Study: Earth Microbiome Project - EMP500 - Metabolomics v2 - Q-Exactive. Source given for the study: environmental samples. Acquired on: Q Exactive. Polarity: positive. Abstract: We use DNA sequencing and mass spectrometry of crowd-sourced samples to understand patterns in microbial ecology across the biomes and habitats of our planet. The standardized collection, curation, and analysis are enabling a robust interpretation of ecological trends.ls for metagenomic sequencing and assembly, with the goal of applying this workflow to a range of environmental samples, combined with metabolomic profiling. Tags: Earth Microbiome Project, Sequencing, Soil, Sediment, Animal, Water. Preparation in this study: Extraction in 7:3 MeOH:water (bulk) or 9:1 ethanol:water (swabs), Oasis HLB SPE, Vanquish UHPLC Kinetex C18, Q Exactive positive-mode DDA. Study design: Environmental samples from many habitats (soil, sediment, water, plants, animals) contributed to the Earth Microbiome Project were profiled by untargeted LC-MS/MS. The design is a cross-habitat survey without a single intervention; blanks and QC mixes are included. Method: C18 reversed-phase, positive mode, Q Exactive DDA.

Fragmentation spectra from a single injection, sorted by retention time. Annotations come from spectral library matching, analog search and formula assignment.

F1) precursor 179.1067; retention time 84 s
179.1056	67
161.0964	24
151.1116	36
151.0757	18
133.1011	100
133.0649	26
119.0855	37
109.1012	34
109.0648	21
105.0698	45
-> Ion C11H15O2+, likely [M+H]+ of C11H14O2; structure open. (p = 0.76).
Annotated peaks: m/z 105.0698 C8H9+ loss of C3H6O2 | m/z 109.0648 C7H9O+ loss of C4H6O | m/z 109.1012 C8H13+ loss of C3H2O2 | m/z 119.0855 C9H11+ loss of C2H4O2 | m/z 133.0649 C9H9O+ loss of C2H6O | m/z 151.0757 C9H11O2+ loss of C2H4 | m/z 151.1116 C10H15O+ loss of CO | m/z 161.0964 C11H13O+ loss of H2O | m/z 179.1056 C11H15O2+ precursor
Candidates, with the chance of each: Loliolide, CC1(C)CC(O)CC2(C)OC(=O)C=C12 as [M+H-H2O]+ (0.19) | 4a,7-dimethyl-6,8a-dihydro-5H-chromen-2-one, CC1=CC2OC(=O)C=CC2(C)CC1 as [M+H]+ (0.04) | something else (0.77)

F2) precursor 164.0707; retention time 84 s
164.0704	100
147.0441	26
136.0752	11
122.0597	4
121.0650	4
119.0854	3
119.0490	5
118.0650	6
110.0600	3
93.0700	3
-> Ion formula C9H10NO2+; adduct and structure open. (p = 0.99).
Annotated peaks: m/z 93.0700 C7H9+ loss of C2HNO2 | m/z 110.0600 C6H8NO+ loss of C3H2O | m/z 118.0650 C8H8N+ loss of CH2O2 | m/z 119.0490 C8H7O+ loss of CH3NO | m/z 121.0650 C8H9O+ loss of HNCO | m/z 122.0597 C7H8NO+ loss of C2H2O | m/z 136.0752 C8H10NO+ loss of CO | m/z 147.0441 C9H7O2+ loss of NH3 | m/z 164.0704 C9H10NO2+ precursor

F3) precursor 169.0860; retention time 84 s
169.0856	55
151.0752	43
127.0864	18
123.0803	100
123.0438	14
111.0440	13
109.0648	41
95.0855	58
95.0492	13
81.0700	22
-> Ion formula C9H13O3+; adduct and structure open. (p = 1.00).
Annotated peaks: m/z 81.0700 C6H9+ loss of C3H4O3 | m/z 95.0492 C6H7O+ loss of C3H6O2 | m/z 95.0855 C7H11+ loss of C2H2O3 | m/z 109.0648 C7H9O+ loss of C2H4O2 | m/z 111.0440 C6H7O2+ loss of C3H6O | m/z 123.0438 C7H7O2+ loss of C2H6O | m/z 123.0803 C8H11O+ loss of CH2O2 | m/z 151.0752 C9H11O2+ loss of H2O | m/z 169.0856 C9H13O3+ precursor
Candidates for C9H12O3 [M+H]+, with the chance of each: 3-methyl-2-(3-oxobutyl)-2H-furan-5-one, CC(=O)CCC1OC(=O)C=C1C (0.18) | Epoxyoxophorone, CC1(C)CC(=O)C2OC2(C)C1=O (0.04) | 2-(3-oxobutyl)cyclopentane-1,3-dione, CC(=O)CCC1C(=O)CCC1=O (0.03) | CC(=O)CCC1=C(C)COC1=O (in silico) (0.03) | something else (0.72)

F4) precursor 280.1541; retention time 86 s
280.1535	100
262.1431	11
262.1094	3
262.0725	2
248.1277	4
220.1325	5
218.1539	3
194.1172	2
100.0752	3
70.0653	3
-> Ion formula C15H22NO4+; adduct and structure open. (p = 0.98).
Annotated peaks: m/z 70.0653 C4H8N+ | m/z 100.0752 C5H10NO+ loss of C10H12O3 | m/z 194.1172 C11H16NO2+ loss of C4H6O2 | m/z 218.1539 C14H20NO+ loss of CH2O3 | m/z 220.1325 C13H18NO2+ loss of C2H4O2 | m/z 248.1277 C14H18NO3+ loss of CH4O | m/z 262.1431 C15H20NO3+ loss of H2O | m/z 280.1535 C15H22NO4+ precursor

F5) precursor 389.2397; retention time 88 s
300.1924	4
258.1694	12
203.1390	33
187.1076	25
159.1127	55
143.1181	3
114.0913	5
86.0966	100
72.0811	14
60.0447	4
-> Ion C17H33N4O6+, likely [M+H]+ of C17H32N4O6; structure open. (p = 0.97).
Annotated peaks: m/z 72.0811 C4H10N+ | m/z 86.0966 C5H12N+ | m/z 114.0913 C6H12NO+ | m/z 187.1076 C8H15N2O3+ | m/z 203.1390 C9H19N2O3+ loss of C8H14N2O3 | m/z 258.1694 C13H24NO4+ loss of C4H9N3O2 | m/z 300.1924 C14H26N3O4+ loss of C3H7NO2

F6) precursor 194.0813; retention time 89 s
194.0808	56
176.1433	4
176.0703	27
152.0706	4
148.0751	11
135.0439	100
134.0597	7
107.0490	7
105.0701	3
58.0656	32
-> Ion formula C10H12NO3+; adduct and structure open. (p = 0.99).
Annotated peaks: m/z 58.0656 C3H8N+ loss of C7H4O3 | m/z 107.0490 C7H7O+ loss of C3H5NO2 | m/z 134.0597 C8H8NO+ loss of C2H4O2 | m/z 135.0439 C8H7O2+ loss of C2H5NO | m/z 148.0751 C9H10NO+ loss of CH2O2 | m/z 152.0706 C8H10NO2+ loss of C2H2O | m/z 176.0703 C10H10NO2+ loss of H2O | m/z 194.0808 C10H12NO3+ precursor
Candidates for C10H11NO3 [M+H]+, with the chance of each: Phenylacetylglycine, O=C(O)CNC(=O)Cc1ccccc1 (0.21) | something else (0.79)

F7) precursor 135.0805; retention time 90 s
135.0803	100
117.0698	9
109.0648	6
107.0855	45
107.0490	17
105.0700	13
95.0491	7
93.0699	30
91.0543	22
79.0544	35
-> Ion formula C9H11O+; adduct and structure open. (p = 1.00).
Annotated peaks: m/z 79.0544 C6H7+ loss of C3H4O | m/z 91.0543 C7H7+ loss of C2H4O | m/z 93.0699 C7H9+ loss of C2H2O | m/z 95.0491 C6H7O+ loss of C3H4 | m/z 105.0700 C8H9+ loss of CH2O | m/z 107.0490 C7H7O+ loss of C2H4 | m/z 107.0855 C8H11+ loss of CO | m/z 109.0648 C7H9O+ loss of C2H2 | m/z 117.0698 C9H9+ loss of H2O | m/z 135.0803 C9H11O+ precursor

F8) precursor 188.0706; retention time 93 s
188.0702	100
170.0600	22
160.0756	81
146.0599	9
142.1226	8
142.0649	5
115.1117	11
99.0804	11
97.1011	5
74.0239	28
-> Ion formula C11H10NO2+; adduct and structure open. (p = 0.99).
Annotated peaks: m/z 74.0239 C2H4NO2+ loss of C9H6 | m/z 142.0649 C10H8N+ loss of CH2O2 | m/z 146.0599 C9H8NO+ loss of C2H2O | m/z 160.0756 C10H10NO+ loss of CO | m/z 170.0600 C11H8NO+ loss of H2O | m/z 188.0702 C11H10NO2+ precursor

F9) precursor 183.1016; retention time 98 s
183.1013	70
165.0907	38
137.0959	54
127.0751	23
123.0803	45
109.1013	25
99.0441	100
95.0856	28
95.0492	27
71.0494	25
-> Ion formula C10H15O3+; adduct and structure open. (p = 0.97).
Annotated peaks: m/z 71.0494 C4H7O+ loss of C6H8O2 | m/z 95.0492 C6H7O+ loss of C4H8O2 | m/z 95.0856 C7H11+ loss of C3H4O3 | m/z 99.0441 C5H7O2+ loss of C5H8O | m/z 109.1013 C8H13+ loss of C2H2O3 | m/z 123.0803 C8H11O+ loss of C2H4O2 | m/z 127.0751 C7H11O2+ loss of C3H4O | m/z 137.0959 C9H13O+ loss of CH2O2 | m/z 165.0907 C10H13O2+ loss of H2O | m/z 183.1013 C10H15O3+ precursor

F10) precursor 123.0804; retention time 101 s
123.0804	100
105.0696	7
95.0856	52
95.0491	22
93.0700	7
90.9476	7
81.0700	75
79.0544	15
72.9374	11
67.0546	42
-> Ion formula C8H11O+; adduct and structure open. (p = 1.00).
Annotated peaks: m/z 67.0546 C5H7+ loss of C3H4O | m/z 79.0544 C6H7+ loss of C2H4O | m/z 81.0700 C6H9+ loss of C2H2O | m/z 93.0700 C7H9+ loss of CH2O | m/z 95.0491 C6H7O+ loss of C2H4 | m/z 95.0856 C7H11+ loss of CO | m/z 105.0696 C8H9+ loss of H2O | m/z 123.0804 C8H11O+ precursor

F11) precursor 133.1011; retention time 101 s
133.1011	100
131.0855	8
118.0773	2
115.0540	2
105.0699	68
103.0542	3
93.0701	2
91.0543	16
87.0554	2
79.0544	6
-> Ion formula C10H13+; adduct and structure open. (p = 1.00).
Annotated peaks: m/z 79.0544 C6H7+ loss of C4H6 | m/z 91.0543 C7H7+ loss of C3H6 | m/z 103.0542 C8H7+ loss of C2H6 | m/z 105.0699 C8H9+ loss of C2H4

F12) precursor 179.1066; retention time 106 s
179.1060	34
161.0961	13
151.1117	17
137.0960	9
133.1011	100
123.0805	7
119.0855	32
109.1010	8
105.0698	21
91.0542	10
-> Ion formula C11H15O2+; adduct and structure open. (p = 1.00).
Annotated peaks: m/z 91.0542 C7H7+ loss of C4H8O2 | m/z 105.0698 C8H9+ loss of C3H6O2 | m/z 109.1010 C8H13+ loss of C3H2O2 | m/z 119.0855 C9H11+ loss of C2H4O2 | m/z 123.0805 C8H11O+ loss of C3H4O | m/z 137.0960 C9H13O+ loss of C2H2O | m/z 151.1117 C10H15O+ loss of CO | m/z 161.0961 C11H13O+ loss of H2O | m/z 179.1060 C11H15O2+ precursor

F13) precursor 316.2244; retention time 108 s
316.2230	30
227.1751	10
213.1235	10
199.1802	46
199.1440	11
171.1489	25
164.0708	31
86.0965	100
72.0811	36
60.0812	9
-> Ion C15H30N3O4+, likely [M+H]+ of C15H29N3O4; structure open. (p = 0.93).
Annotated peaks: m/z 60.0812 C3H10N+ | m/z 72.0811 C4H10N+ | m/z 86.0965 C5H12N+ | m/z 164.0708 C9H10NO2+ loss of C6H20N2O2 | m/z 171.1489 C9H19N2O+ loss of C6H11NO3 | m/z 199.1440 C10H19N2O2+ loss of C5H11NO2 | m/z 199.1802 C11H23N2O+ loss of C4H7NO3 | m/z 213.1235 C10H17N2O3+ loss of C5H13NO | m/z 227.1751 C12H23N2O2+ loss of C3H7NO2 | m/z 316.2230 C15H30N3O4+ precursor

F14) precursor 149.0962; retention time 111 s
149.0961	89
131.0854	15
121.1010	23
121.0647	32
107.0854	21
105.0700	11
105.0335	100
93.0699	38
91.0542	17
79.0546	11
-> Ion formula C10H13O+; adduct and structure open. (p = 1.00).
Annotated peaks: m/z 79.0546 C6H7+ loss of C4H6O | m/z 91.0542 C7H7+ loss of C3H6O | m/z 93.0699 C7H9+ loss of C3H4O | m/z 105.0335 C7H5O+ loss of C3H8 | m/z 105.0700 C8H9+ loss of C2H4O | m/z 107.0854 C8H11+ loss of C2H2O | m/z 121.0647 C8H9O+ loss of C2H4 | m/z 131.0854 C10H11+ loss of H2O | m/z 149.0961 C10H13O+ precursor

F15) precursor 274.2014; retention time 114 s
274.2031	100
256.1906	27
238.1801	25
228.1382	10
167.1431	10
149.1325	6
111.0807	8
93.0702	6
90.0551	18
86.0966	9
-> Not annotated.

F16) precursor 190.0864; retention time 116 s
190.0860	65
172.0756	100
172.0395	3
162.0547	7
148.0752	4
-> Ion formula C11H12NO2+; adduct and structure open. (p = 0.97).
Annotated peaks: m/z 148.0752 C9H10NO+ loss of C2H2O | m/z 162.0547 C9H8NO2+ loss of C2H4 | m/z 172.0756 C11H10NO+ loss of H2O | m/z 190.0860 C11H12NO2+ precursor
Candidates for C11H11NO2 [M+H]+, with the chance of each: 1-(5-hydroxy-1H-indol-3-yl)propan-2-one, CC(=O)Cc1c[nH]c2ccc(O)cc12 (0.22) | Indole-3-propionic acid, O=C(O)CCc1c[nH]c2ccccc12 (0.07) | 3-ethyl-1H-indole-5-carboxylic acid, CCc1c[nH]c2ccc(C(=O)O)cc12 (0.03) | something else (0.68)

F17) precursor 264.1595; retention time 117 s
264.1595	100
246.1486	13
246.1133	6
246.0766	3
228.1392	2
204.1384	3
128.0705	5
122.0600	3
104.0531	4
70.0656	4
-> Ion formula C15H22NO3+; adduct and structure open. (p = 0.97).
Annotated peaks: m/z 70.0656 C4H8N+ loss of C11H14O3 | m/z 122.0600 C7H8NO+ loss of C8H14O2 | m/z 128.0705 C6H10NO2+ loss of C9H12O | m/z 204.1384 C13H18NO+ loss of C2H4O2 | m/z 228.1392 C15H18NO+ loss of 2 H2O | m/z 246.1486 C15H20NO2+ loss of H2O | m/z 264.1595 C15H22NO3+ precursor

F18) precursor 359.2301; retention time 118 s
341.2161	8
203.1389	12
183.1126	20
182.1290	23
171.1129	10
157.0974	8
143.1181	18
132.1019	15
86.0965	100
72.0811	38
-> Ion C16H31N4O5+, likely [M+H]+ of C16H30N4O5; structure open. Class: Polypeptides. (p = 0.97).
Annotated peaks: m/z 72.0811 C4H10N+ | m/z 86.0965 C5H12N+ | m/z 132.1019 C6H14NO2+ | m/z 143.1181 C7H15N2O+ | m/z 157.0974 C7H13N2O2+ | m/z 171.1129 C8H15N2O2+ loss of C8H16N2O3 | m/z 182.1290 C9H16N3O+ loss of C7H15NO4 | m/z 183.1126 C9H15N2O2+ loss of C7H16N2O3 | m/z 203.1389 C9H19N2O3+ loss of C7H12N2O2

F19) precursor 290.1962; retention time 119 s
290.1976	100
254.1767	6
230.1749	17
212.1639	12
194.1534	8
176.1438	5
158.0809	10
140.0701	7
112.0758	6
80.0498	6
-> Ion C14H28NO5+, likely [M+H]+ of C14H27NO5; structure open. (p = 0.81).
Annotated peaks: m/z 80.0498 C5H6N+ | m/z 112.0758 C6H10NO+ loss of C8H18O4 | m/z 140.0701 C7H10NO2+ loss of C7H18O3 | m/z 158.0809 C7H12NO3+ loss of C7H16O2 | m/z 176.1438 C12H18N+ loss of C2H10O5 | m/z 194.1534 C12H20NO+ loss of C2H8O4 | m/z 212.1639 C12H22NO2+ loss of C2H6O3 | m/z 230.1749 C12H24NO3+ loss of C2H4O2 | m/z 290.1976 C14H28NO5+ precursor

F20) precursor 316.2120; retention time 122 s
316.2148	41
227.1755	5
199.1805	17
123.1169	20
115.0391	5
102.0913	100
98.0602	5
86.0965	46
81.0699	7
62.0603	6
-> Ion C16H30NO5+, likely [M+H]+ of C16H29NO5; structure open. Class: Fatty Acyls. (p = 0.93).
Annotated peaks: m/z 62.0603 C2H8NO+ | m/z 81.0699 C6H9+ | m/z 86.0965 C5H12N+ | m/z 98.0602 C5H8NO+ | m/z 102.0913 C5H12NO+ | m/z 115.0391 C5H7O3+ | m/z 316.2148 C16H30NO5+ precursor
Candidates for C16H29NO5 [M+H]+, with the chance of each: COC(=O)CCC(=O)OCCN1C(C)(C)CC(O)CC1(C)C (0.10) | CC1(C)CC(OC(=O)CCCC(=O)O)CC(C)(C)N1CCO (in silico) (0.04) | COC(=O)CCC(=O)OC1CC(C)(C)N(CCO)C(C)(C)C1 (in silico) (0.04) | something else (0.82)

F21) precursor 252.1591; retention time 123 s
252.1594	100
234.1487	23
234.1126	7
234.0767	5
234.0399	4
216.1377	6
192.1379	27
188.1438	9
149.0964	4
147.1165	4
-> Ion C14H22NO3+, likely [M+H]+ of C14H21NO3; structure open. (p = 0.82).
Annotated peaks: m/z 149.0964 C10H13O+ loss of C4H9NO2 | m/z 188.1438 C13H18N+ loss of CH2O2 + H2O | m/z 192.1379 C12H18NO+ loss of C2H4O2 | m/z 216.1377 C14H18NO+ loss of 2 H2O | m/z 234.1487 C14H20NO2+ loss of H2O | m/z 252.1594 C14H22NO3+ precursor

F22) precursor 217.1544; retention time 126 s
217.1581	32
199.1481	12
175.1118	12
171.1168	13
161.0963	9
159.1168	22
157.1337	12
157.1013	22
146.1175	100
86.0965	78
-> Ion C10H21N2O3+, likely [M+H]+ of C10H20N2O3; structure open. Class: Carboxylic acids and derivatives. (p = 0.98).
Annotated peaks: m/z 86.0965 C5H12N+ loss of C5H9NO3 | m/z 146.1175 C7H16NO2+ loss of C3H5NO | m/z 157.1337 C8H17N2O+ loss of C2H4O2

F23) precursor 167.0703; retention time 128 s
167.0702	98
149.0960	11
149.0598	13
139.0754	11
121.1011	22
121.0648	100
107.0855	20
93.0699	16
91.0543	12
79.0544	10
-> Ion C9H11O3+, likely [M+H]+ of C9H10O3; structure open. (p = 0.78).
Annotated peaks: m/z 79.0544 C6H7+ loss of C3H4O3 | m/z 91.0543 C7H7+ loss of C2H4O3 | m/z 93.0699 C7H9+ loss of C2H2O3 | m/z 121.0648 C8H9O+ loss of CH2O2 | m/z 139.0754 C8H11O2+ loss of CO | m/z 149.0598 C9H9O2+ loss of H2O | m/z 167.0702 C9H11O3+ precursor

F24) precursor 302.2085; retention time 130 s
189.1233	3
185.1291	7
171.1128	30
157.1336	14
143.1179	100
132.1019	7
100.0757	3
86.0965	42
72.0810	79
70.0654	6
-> Ion C14H28N3O4+, likely [M+H]+ of C14H27N3O4; structure open. (p = 0.99).
Annotated peaks: m/z 70.0654 C4H8N+ | m/z 72.0810 C4H10N+ | m/z 86.0965 C5H12N+ | m/z 132.1019 C6H14NO2+ loss of C8H14N2O2 | m/z 143.1179 C7H15N2O+ loss of C7H13NO3 | m/z 157.1336 C8H17N2O+ loss of C6H11NO3 | m/z 171.1128 C8H15N2O2+ loss of C6H13NO2 | m/z 185.1291 C9H17N2O2+ loss of C5H11NO2
Candidates for C14H27N3O4 [M+H]+, with the chance of each: Ala-Val-Ile, CCC(C)C(NC(=O)C(NC(=O)C(C)N)C(C)C)C(=O)O (0.18) | Ala-Val-Leu, CC(C)CC(NC(=O)C(NC(=O)C(C)N)C(C)C)C(=O)O (0.12) | something else (0.70)

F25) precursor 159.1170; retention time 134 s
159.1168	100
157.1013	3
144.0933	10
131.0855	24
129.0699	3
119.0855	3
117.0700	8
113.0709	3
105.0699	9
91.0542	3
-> Ion formula C12H15+; adduct and structure open. (p = 1.00).
Annotated peaks: m/z 91.0542 C7H7+ loss of C5H8 | m/z 105.0699 C8H9+ loss of C4H6 | m/z 117.0700 C9H9+ loss of C3H6 | m/z 119.0855 C9H11+ loss of C3H4 | m/z 129.0699 C10H9+ loss of C2H6 | m/z 131.0855 C10H11+ loss of C2H4 | m/z 144.0933 C11H12+•

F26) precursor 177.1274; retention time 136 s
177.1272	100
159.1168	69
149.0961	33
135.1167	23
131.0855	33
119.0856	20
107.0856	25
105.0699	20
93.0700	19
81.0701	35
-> Ion formula C12H17O+; adduct and structure open. (p = 1.00).
Annotated peaks: m/z 81.0701 C6H9+ loss of C6H8O | m/z 93.0700 C7H9+ loss of C5H8O | m/z 105.0699 C8H9+ loss of C4H8O | m/z 107.0856 C8H11+ loss of C4H6O | m/z 119.0856 C9H11+ loss of C3H6O | m/z 131.0855 C10H11+ loss of C2H6O | m/z 149.0961 C10H13O+ loss of C2H4 | m/z 177.1272 C12H17O+ precursor

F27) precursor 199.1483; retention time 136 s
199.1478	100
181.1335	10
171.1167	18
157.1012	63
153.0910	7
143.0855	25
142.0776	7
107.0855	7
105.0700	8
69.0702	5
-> Ion formula C15H19+; adduct and structure open. (p = 1.00).
Annotated peaks: m/z 69.0702 C5H9+ loss of C10H10 | m/z 105.0700 C8H9+ loss of C7H10 | m/z 107.0855 C8H11+ loss of C7H8 | m/z 142.0776 C11H10+• | m/z 143.0855 C11H11+ loss of C4H8 | m/z 157.1012 C12H13+ loss of C3H6 | m/z 171.1167 C13H15+ loss of C2H4 | m/z 199.1478 C15H19+ precursor

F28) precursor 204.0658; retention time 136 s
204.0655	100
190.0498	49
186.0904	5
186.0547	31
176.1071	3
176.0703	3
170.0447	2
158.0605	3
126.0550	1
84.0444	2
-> Ion C11H10NO3+, likely [M+H]+ of C11H9NO3; structure open. (p = 0.77).
Annotated peaks: m/z 158.0605 C10H8NO+ loss of CH2O2 | m/z 176.0703 C10H10NO2+ loss of CO | m/z 186.0547 C11H8NO2+ loss of H2O | m/z 190.0498 C10H8NO3+ loss of CH2 | m/z 204.0655 C11H10NO3+ precursor

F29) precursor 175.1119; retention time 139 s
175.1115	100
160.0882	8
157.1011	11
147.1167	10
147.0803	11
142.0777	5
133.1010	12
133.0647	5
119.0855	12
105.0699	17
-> Ion formula C12H15O+; adduct and structure open. (p = 1.00).
Annotated peaks: m/z 105.0699 C8H9+ loss of C4H6O | m/z 119.0855 C9H11+ loss of C3H4O | m/z 133.0647 C9H9O+ loss of C3H6 | m/z 142.0777 C11H10+• | m/z 147.0803 C10H11O+ loss of C2H4 | m/z 157.1011 C12H13+ loss of H2O | m/z 160.0882 C11H12O+• | m/z 175.1115 C12H15O+ precursor

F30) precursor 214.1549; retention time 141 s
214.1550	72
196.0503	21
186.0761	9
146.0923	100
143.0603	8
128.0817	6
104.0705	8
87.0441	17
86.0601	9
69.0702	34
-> Ion C10H20N3O2+, likely [M+H]+ of C10H19N3O2; structure open. (p = 0.97).
Annotated peaks: m/z 69.0702 C5H9+ loss of C5H11N3O2 | m/z 86.0601 C4H8NO+ loss of C6H12N2O | m/z 87.0441 C4H7O2+ loss of C6H13N3 | m/z 104.0705 C4H10NO2+ loss of C6H10N2 | m/z 128.0817 C5H10N3O+ loss of C5H10O | m/z 146.0923 C5H12N3O2+ loss of C5H8 | m/z 214.1550 C10H20N3O2+ precursor
Candidates for C10H19N3O2 [M+H]+, with the chance of each: CC(C)=CCNC(N)=NCCCC(=O)O (0.21) | N-(3-carboxypropyl)-N-(3-methyl-2-butenyl) guanidine, CC(C)=CCN(CCCC(=O)O)C(=N)N (0.10) | CC(C)=CCOC(=O)CCCN=C(N)N (in silico) (0.06) | something else (0.63)

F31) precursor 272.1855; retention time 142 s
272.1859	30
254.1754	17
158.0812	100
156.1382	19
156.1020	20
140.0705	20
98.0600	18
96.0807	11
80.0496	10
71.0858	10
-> Ion C14H26NO4+, likely [M+H]+ of C14H25NO4; structure open. (p = 0.90).
Annotated peaks: m/z 71.0858 C5H11+ | m/z 80.0496 C5H6N+ loss of C9H20O4 | m/z 96.0807 C6H10N+ loss of C8H16O4 | m/z 98.0600 C5H8NO+ loss of C9H18O3 | m/z 140.0705 C7H10NO2+ loss of C7H16O2 | m/z 156.1020 C8H14NO2+ loss of C6H12O2 | m/z 156.1382 C9H18NO+ loss of C5H8O3 | m/z 158.0812 C7H12NO3+ loss of C7H14O | m/z 254.1754 C14H24NO3+ loss of H2O | m/z 272.1859 C14H26NO4+ precursor

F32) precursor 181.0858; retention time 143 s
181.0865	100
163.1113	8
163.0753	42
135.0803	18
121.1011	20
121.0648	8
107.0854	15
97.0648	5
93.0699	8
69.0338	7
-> Ion formula C10H13O3+; adduct and structure open. (p = 1.00).
Annotated peaks: m/z 69.0338 C4H5O+ loss of C6H8O2 | m/z 93.0699 C7H9+ loss of C3H4O3 | m/z 97.0648 C6H9O+ loss of C4H4O2 | m/z 107.0854 C8H11+ loss of C2H2O3 | m/z 121.0648 C8H9O+ loss of C2H4O2 | m/z 135.0803 C9H11O+ loss of CH2O2 | m/z 163.0753 C10H11O2+ loss of H2O | m/z 181.0865 C10H13O3+ precursor

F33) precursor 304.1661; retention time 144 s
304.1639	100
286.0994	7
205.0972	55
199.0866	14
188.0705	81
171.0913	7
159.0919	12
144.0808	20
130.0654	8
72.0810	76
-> Formula C16H21N3O3, ion [M+H]+. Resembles Val-trp (CC(C)C(N)C(=O)NC(Cc1c[nH]c2ccccc12)C(=O)O) but not peak for peak; possibly an isomer.
Annotated peaks: m/z 72.0810 C4H10N+ | m/z 130.0654 C9H8N+ loss of C7H14N2O3 | m/z 144.0808 C10H10N+ loss of C6H12N2O3 | m/z 159.0919 C10H11N2+ loss of C6H11NO3 | m/z 188.0705 C11H10NO2+ loss of C5H12N2O | m/z 205.0972 C11H13N2O2+ loss of C5H9NO | m/z 304.1639 C16H22N3O3+ precursor

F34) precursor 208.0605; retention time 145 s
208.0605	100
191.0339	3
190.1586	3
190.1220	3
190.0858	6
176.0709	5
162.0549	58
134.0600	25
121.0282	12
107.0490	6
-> Ion C10H10NO4+, likely [M+H]+ of C10H9NO4; structure open. (p = 0.78).
Annotated peaks: m/z 107.0490 C7H7O+ loss of C3H3NO3 | m/z 121.0282 C7H5O2+ loss of C3H5NO2 | m/z 134.0600 C8H8NO+ loss of C2H2O3 | m/z 162.0549 C9H8NO2+ loss of CH2O2 | m/z 191.0339 C10H7O4+ loss of NH3 | m/z 208.0605 C10H10NO4+ precursor

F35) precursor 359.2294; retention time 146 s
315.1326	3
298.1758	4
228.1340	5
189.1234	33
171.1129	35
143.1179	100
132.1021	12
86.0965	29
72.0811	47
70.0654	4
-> Ion C16H31N4O5+, likely [M+H]+ of C16H30N4O5; structure open. (p = 0.97).
Annotated peaks: m/z 72.0811 C4H10N+ | m/z 86.0965 C5H12N+ | m/z 132.1021 C6H14NO2+ | m/z 143.1179 C7H15N2O+ | m/z 171.1129 C8H15N2O2+ loss of C8H16N2O3 | m/z 189.1234 C8H17N2O3+ loss of C8H14N2O2 | m/z 228.1340 C10H18N3O3+ loss of C6H13NO2 | m/z 298.1758 C14H24N3O4+ loss of C2H7NO

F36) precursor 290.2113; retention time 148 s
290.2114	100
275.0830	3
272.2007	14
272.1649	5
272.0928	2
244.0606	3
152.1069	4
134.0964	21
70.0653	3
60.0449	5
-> Ion C18H28NO2+, likely [M+H]+ of C18H27NO2; structure open. (p = 0.98).
Annotated peaks: m/z 60.0449 C2H6NO+ | m/z 70.0653 C4H8N+ | m/z 134.0964 C9H12N+ loss of C9H16O2 | m/z 152.1069 C9H14NO+ loss of C9H14O | m/z 272.2007 C18H26NO+ loss of H2O | m/z 290.2114 C18H28NO2+ precursor
Candidates for C18H27NO2 [M+H]+, with the chance of each: Alifedrine, CC(NCCC(=O)C1CCCCC1)C(O)c1ccccc1 (0.46) | something else (0.54)

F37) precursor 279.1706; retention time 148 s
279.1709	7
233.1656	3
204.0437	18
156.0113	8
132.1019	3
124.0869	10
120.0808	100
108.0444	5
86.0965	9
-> Ion C15H23N2O3+, likely [M+H]+ of C15H22N2O3; structure open. Class: Carboxylic acids and derivatives. (p = 0.99).
Annotated peaks: m/z 86.0965 C5H12N+ loss of C10H11NO3 | m/z 108.0444 C6H6NO+ loss of C9H17NO2 | m/z 120.0808 C8H10N+ loss of C7H13NO3 | m/z 279.1709 C15H23N2O3+ precursor
Candidates for C15H22N2O3 [M+H]+, with the chance of each: H-Phe-Leu-OH, CC(C)CC(NC(=O)C(N)Cc1ccccc1)C(=O)O (0.06) | Phenylalanylisoleucine, CCC(C)C(NC(=O)C(N)Cc1ccccc1)C(=O)O (0.04) | something else (0.90)

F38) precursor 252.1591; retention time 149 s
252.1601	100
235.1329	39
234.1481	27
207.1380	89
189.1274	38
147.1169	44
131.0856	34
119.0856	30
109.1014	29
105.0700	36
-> Ion formula C14H22NO3+; adduct and structure open. (p = 0.98).
Annotated peaks: m/z 105.0700 C8H9+ loss of C6H13NO3 | m/z 109.1014 C8H13+ loss of C6H9NO3 | m/z 119.0856 C9H11+ loss of C5H11NO3 | m/z 131.0856 C10H11+ loss of C4H11NO3 | m/z 189.1274 C13H17O+ loss of CH5NO2 | m/z 207.1380 C13H19O2+ loss of CH3NO | m/z 234.1481 C14H20NO2+ loss of H2O | m/z 235.1329 C14H19O3+ loss of NH3 | m/z 252.1601 C14H22NO3+ precursor
